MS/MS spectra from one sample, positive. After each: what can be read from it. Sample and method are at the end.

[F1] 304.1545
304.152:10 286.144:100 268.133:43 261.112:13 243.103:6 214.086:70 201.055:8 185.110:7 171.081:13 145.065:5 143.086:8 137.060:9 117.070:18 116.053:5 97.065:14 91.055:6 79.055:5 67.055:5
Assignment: Peaks explained: 286.144 C17H20NO3+, 268.133 C17H18NO2+, 214.086 C13H12NO2+. C17H22NO4+; most likely C17H21NO4 as [M+H]+. No structure assigned. Collision energy 27.5.
Candidates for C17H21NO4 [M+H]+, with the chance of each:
Cc1ccc(C)c(C2(O)C(=O)NC3(CCC(O)CC3)C2=O)c1 0.25
something else 0.75

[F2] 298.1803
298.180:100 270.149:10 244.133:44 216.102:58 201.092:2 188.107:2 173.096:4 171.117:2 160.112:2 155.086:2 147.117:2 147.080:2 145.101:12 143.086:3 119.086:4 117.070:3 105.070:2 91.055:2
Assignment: Fragments: 270.149 C17H20NO2+, 244.133 C15H18NO2+, 216.102 C13H14NO2+, 145.101 C11H13+. C19H24NO2+; most likely C19H23NO2 as [M+H]+. No structure assigned. Collision energy 27.5.

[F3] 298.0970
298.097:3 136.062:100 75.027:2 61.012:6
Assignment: Diagnostic: 136.062 protonated adenine. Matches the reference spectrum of 5'-methylthioadenosine. Formula C11H15N5O3S, ion [M+H]+, structure CSCC1OC(n2cnc3c(N)ncnc32)C(O)C1O. Collision energy 27.5.

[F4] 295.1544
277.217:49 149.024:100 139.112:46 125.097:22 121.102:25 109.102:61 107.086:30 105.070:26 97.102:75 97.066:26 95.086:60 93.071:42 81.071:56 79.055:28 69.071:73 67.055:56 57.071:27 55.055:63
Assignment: Composition C16H23O5+; not identified further. Collision energy 27.5.

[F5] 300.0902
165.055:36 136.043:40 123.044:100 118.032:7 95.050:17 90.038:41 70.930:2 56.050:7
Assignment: C13H18NO5S+; most likely C13H17NO5S as [M+H]+. No structure assigned. Collision energy 27.5.
Candidates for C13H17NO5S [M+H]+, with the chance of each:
O=C(O)C(CCS)NC(Cc1ccc(O)cc1)C(=O)O 0.19
NC(CCSC(CC(=O)O)c1ccc(O)cc1)C(=O)O (in silico) 0.11
something else 0.70

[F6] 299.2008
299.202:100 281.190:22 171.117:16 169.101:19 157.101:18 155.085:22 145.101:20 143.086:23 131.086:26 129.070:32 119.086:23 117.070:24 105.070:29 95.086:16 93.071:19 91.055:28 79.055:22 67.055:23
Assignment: Composition C20H27O2+; not identified further. Collision energy 27.5.

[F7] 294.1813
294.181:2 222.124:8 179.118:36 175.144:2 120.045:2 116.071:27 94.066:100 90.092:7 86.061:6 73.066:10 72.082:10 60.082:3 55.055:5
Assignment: Best ion formula, uncertain: C15H24N3O3+. Collision energy 27.5.

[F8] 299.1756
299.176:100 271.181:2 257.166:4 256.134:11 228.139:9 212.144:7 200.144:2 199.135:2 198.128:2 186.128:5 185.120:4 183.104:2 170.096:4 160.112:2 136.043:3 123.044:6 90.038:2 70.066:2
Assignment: Assigned ions: 257.166 C16H21N2O+, 256.134 C16H18NO2+, 228.139 C15H18NO+, 212.144 C15H18N+, 186.128 C13H16N+, 123.044 C7H7O2+. Composition C18H23N2O2+; not identified further. Collision energy 27.5.

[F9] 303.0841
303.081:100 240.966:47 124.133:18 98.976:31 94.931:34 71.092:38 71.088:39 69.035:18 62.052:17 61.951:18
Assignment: No confident match or formula. Collision energy 27.5.

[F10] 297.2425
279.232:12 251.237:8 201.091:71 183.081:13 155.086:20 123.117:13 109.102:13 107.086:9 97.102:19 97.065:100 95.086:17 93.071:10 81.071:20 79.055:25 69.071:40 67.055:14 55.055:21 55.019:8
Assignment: Fragments: 97.065 C6H9O+, 79.055 C6H7+, 69.071 C5H9+. Composition C18H33O3+; not identified further. Collision energy 27.5.

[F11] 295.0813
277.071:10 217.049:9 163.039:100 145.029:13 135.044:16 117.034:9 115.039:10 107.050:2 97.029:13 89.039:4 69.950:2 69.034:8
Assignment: Level 3: related to the [M+H-H2O]+ ion of Chlorogenic Acid, O=C(C=Cc1ccc(O)c(O)c1)OC1CC(O)(C(=O)O)CC(O)C1O, with -C2H2O (-42.0106 Da). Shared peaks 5, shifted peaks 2. Ion formula C14H15O7+. The scaffold is a hypothesis. Collision energy 27.5.

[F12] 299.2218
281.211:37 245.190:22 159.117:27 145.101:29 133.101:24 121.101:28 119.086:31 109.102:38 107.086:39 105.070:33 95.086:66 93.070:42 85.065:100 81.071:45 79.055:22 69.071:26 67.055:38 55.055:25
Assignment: Composition C17H31O4+; not identified further. Collision energy 27.5.

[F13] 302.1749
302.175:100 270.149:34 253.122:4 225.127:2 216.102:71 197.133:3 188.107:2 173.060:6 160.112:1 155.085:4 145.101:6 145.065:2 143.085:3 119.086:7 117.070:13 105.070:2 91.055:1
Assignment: Spirotetramat BYI08330-enol, C18H23NO3, [M+H]+, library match (level 2). SMILES COC1CCC2(CC1)NC(=O)C(c1cc(C)ccc1C)=C2O. Collision energy 27.5.

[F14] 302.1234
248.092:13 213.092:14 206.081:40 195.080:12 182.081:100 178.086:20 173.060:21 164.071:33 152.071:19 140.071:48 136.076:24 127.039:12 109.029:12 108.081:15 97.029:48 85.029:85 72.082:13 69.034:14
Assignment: C13H20NO7+; most likely C13H19NO7 as [M+H]+. No structure assigned. Collision energy 27.5.
Candidates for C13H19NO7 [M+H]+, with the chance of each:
CCC1=C(C)C(=O)N(C2OC(CO)C(O)C(O)C2O)C1=O 0.35
something else 0.65

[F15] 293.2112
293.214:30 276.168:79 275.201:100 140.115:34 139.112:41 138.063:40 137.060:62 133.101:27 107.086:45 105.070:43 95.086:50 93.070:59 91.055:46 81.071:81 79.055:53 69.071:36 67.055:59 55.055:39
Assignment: Composition C18H29O3+; not identified further. Collision energy 27.5.

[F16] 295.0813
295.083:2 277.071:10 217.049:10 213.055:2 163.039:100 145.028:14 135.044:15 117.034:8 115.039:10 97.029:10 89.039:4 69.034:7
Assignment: Fragments: 217.049 C12H9O4+, 163.039 C9H7O3+, 145.028 C9H5O2+, 135.044 C8H7O2+, 115.039 C5H7O3+, 97.029 C5H5O2+. Composition C14H15O7+; not identified further. Class: Cinnamic acids and derivatives. Collision energy 27.5.

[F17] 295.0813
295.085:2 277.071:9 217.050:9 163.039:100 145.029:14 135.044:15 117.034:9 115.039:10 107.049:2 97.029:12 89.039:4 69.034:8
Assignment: Composition C14H15O7+; not identified further. Class: Cinnamic acids and derivatives. Collision energy 27.5.

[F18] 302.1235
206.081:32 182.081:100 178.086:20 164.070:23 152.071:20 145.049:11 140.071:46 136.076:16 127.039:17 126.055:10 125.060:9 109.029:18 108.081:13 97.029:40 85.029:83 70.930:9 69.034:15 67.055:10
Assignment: C13H20NO7+; most likely C13H19NO7 as [M+H]+. No structure assigned. Collision energy 27.5.
Candidates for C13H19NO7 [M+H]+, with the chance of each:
CCC1=C(C)C(=O)N(C2OC(CO)C(O)C(O)C2O)C1=O 0.35
something else 0.65

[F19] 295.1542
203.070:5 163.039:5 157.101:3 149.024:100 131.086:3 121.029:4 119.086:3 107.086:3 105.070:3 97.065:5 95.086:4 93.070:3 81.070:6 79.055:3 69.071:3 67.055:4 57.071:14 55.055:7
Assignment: C16H23O5+; most likely C16H22O5 as [M+H]+. No structure assigned. Collision energy 27.5.

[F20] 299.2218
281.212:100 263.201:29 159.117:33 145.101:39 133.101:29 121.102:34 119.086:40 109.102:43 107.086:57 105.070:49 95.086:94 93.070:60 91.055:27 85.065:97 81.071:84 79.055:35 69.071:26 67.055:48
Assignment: Composition C17H31O4+; not identified further. Collision energy 27.5.

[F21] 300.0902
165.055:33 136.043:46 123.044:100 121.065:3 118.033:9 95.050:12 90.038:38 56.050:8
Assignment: Peaks explained: 136.043 C4H10NO2S+, 123.044 C7H7O2+. C13H18NO5S+; most likely C13H17NO5S as [M+H]+. No structure assigned. Collision energy 27.5.
Candidates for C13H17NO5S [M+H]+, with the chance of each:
O=C(O)C(CCS)NC(Cc1ccc(O)cc1)C(=O)O 0.19
NC(CCSC(CC(=O)O)c1ccc(O)cc1)C(=O)O (in silico) 0.11
something else 0.70

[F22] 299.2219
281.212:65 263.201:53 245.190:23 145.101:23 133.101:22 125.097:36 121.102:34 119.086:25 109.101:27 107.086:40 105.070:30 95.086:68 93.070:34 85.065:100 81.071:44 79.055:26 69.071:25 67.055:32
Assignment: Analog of FA 18:2;O; mass difference +1.9793, +O -CH2. (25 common, 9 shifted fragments) Likely C17H30O4, observed as [M+H]+. The scaffold is a hypothesis. Collision energy 27.5.

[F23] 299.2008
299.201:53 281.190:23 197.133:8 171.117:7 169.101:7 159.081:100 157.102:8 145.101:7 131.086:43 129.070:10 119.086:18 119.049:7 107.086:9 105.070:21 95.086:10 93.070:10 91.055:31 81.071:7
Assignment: Assigned ions: 159.081 C11H11O+, 131.086 C10H11+. Composition C20H27O2+; not identified further. Collision energy 27.5.

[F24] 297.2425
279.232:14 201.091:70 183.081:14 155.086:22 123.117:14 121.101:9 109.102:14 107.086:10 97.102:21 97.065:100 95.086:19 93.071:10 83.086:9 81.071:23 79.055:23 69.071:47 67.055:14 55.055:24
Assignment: Composition C18H33O3+; not identified further. Collision energy 27.5.

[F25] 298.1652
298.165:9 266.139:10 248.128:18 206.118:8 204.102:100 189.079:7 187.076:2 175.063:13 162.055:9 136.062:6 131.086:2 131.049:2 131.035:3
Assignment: C15H24NO5+; most likely C15H23NO5 as [M+H]+. No structure assigned. Collision energy 27.5.

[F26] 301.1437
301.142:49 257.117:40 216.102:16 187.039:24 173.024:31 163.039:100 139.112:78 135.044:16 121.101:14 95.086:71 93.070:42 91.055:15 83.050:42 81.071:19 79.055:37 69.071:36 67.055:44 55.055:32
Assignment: Composition C18H21O4+; not identified further. Collision energy 27.5.

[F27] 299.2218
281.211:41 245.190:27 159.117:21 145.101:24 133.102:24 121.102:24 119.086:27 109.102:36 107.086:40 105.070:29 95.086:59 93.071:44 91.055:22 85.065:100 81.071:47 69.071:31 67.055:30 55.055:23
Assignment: Peaks explained: 95.086 C7H11+, 93.071 C7H9+, 85.065 C5H9O+, 81.071 C6H9+. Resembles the [M+H]+ spectrum of FA 18:2;O (m/z 297.2424); the precursor differs by +O -CH2. (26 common, 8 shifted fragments) Ion C17H31O4+, neutral C17H30O4. Treat the relationship as a lead only. Collision energy 27.5.

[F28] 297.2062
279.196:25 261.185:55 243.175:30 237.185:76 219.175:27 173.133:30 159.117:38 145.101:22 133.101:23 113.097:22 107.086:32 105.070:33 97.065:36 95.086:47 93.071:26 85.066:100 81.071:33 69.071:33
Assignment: Assigned ions: 261.185 C17H25O2+, 237.185 C15H25O2+, 159.117 C12H15+, 97.065 C6H9O+, 95.086 C7H11+, 85.066 C5H9O+. Composition C17H29O4+; not identified further. Collision energy 27.5.

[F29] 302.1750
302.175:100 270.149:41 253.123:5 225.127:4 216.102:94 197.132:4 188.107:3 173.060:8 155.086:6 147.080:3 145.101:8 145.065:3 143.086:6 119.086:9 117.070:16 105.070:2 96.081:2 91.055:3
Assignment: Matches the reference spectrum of Spirotetramat BYI08330-enol. Formula C18H23NO3, ion [M+H]+, structure COC1CCC2(CC1)NC(=O)C(c1cc(C)ccc1C)=C2O. Collision energy 27.5.

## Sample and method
Study organism: Adiantum capillus-veneris
Instrument: Q Exactive
Data set: Reference metabolome of Adiantum capillus-veneris, several tissues, redundant spectra removed
